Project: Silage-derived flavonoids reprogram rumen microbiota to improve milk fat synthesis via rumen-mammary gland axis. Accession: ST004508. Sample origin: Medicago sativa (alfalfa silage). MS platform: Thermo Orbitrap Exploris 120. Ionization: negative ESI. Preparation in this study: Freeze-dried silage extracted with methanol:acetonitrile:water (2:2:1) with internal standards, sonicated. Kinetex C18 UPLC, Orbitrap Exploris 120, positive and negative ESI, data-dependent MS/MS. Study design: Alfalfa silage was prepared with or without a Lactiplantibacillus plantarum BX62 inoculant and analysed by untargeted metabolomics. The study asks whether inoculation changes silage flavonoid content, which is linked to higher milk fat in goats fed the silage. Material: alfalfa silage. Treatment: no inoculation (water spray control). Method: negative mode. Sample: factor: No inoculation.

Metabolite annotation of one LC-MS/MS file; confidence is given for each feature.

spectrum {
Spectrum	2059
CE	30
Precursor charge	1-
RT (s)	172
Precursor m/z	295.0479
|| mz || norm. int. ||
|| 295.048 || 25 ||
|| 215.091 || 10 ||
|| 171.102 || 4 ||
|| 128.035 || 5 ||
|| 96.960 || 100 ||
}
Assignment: C10H15O8S-; most likely C10H16O8S as [M-H]-. No structure assigned. (p = 0.99)

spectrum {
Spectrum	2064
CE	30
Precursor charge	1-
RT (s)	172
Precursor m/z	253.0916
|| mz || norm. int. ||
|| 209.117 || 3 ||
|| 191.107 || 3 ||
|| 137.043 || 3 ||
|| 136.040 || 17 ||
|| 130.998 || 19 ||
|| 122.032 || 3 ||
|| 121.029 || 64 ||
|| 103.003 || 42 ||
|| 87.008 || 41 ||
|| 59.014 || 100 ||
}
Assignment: The ion is C9H17O8-. (p = 0.99)

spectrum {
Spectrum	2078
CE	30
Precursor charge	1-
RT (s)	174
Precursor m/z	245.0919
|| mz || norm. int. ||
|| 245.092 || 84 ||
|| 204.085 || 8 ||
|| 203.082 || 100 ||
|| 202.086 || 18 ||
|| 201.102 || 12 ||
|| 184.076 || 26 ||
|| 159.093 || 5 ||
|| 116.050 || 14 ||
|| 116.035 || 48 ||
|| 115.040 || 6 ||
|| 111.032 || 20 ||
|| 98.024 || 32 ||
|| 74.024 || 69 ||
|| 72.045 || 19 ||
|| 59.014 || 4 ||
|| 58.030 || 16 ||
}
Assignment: Level 3: C13H14N2O3 | [M-H]- | N-Acetyltryptophan or isomer | CC(=O)NC(Cc1c[nH]c2ccccc12)C(=O)O

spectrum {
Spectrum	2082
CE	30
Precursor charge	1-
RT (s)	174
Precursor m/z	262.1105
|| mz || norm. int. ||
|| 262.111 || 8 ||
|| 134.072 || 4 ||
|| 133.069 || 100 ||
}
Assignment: C11H20NO4S-; most likely C11H21NO4S as [M-H]-. No structure assigned. (p = 0.99).
Candidates for C11H21NO4S [M-H]-, with the chance of each: 2-acetamido-3-(6-hydroxyhexylsulfanyl)propanoic acid, CC(=O)NC(CSCCCCCCO)C(=O)O (0.46); not listed (0.54)

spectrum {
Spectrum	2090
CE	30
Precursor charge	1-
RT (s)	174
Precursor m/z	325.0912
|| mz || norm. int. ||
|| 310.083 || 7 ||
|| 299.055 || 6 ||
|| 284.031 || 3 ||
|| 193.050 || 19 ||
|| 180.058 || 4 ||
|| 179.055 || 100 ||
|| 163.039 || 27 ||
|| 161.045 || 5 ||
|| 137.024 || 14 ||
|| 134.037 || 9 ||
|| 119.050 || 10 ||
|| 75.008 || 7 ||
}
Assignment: C15H17O8-; most likely C15H18O8 as [M-H]-. No structure assigned. (p = 0.99)

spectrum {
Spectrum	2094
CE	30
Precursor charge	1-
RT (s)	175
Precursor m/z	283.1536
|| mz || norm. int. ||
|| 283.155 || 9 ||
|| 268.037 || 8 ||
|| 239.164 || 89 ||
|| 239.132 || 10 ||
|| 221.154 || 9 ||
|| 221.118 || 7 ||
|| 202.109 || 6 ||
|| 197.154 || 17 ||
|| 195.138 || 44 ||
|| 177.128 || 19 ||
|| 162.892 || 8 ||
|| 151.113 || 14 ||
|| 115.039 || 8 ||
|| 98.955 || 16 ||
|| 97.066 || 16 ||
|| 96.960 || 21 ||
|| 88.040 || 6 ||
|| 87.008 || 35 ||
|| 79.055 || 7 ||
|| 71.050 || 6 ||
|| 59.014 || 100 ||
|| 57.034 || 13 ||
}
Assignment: The ion is C15H23O5-. (p = 1.00)

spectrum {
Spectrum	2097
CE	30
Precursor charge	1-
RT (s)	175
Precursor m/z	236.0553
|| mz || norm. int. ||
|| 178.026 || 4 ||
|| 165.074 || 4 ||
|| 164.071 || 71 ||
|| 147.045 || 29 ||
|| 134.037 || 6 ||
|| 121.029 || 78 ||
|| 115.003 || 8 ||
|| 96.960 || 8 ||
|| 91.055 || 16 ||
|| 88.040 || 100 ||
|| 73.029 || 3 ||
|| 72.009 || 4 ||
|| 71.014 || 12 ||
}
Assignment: C11H10NO5-; most likely C11H11NO5 as [M-H]-. No structure assigned. (p = 0.94)

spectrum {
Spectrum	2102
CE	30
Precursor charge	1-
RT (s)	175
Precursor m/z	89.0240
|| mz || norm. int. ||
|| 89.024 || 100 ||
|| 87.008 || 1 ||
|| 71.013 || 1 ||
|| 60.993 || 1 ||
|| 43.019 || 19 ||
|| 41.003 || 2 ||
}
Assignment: The ion is C3H5O3-. (p = 1.00)

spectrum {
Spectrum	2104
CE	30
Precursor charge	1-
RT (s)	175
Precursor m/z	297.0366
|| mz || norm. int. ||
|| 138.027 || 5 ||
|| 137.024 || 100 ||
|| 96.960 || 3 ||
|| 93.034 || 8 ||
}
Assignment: No confident match or formula.

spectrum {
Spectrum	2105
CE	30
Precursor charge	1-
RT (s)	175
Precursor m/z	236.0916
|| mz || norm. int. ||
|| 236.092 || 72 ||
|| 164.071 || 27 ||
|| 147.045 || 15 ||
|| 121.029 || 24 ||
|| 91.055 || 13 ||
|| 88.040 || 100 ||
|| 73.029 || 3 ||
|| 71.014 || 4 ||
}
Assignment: N-lactoyl-phenylalanine, C12H15NO4, [M-H]-, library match (level 2). SMILES CC(O)C(=O)NC(Cc1ccccc1)C(=O)O

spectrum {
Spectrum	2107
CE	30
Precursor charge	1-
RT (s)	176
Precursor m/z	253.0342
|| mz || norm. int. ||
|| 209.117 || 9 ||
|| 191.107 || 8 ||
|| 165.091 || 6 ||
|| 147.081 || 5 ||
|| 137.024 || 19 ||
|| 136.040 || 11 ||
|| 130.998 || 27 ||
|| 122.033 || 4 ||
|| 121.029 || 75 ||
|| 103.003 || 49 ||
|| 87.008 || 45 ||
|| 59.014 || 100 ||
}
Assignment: The ion is C11H9O7-. (p = 1.00)

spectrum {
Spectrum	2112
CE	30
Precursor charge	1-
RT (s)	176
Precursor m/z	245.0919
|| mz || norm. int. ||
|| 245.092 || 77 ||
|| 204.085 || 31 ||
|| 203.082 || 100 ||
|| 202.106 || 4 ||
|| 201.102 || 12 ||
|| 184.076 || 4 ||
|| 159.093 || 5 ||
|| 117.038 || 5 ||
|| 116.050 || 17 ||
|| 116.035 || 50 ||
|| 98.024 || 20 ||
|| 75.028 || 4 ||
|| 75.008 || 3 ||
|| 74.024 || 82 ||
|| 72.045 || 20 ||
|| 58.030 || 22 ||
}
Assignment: [M-H]-, C13H14N2O3, CC(=O)NC(Cc1c[nH]c2ccccc12)C(=O)O, N-Acetyltryptophan [level 2]
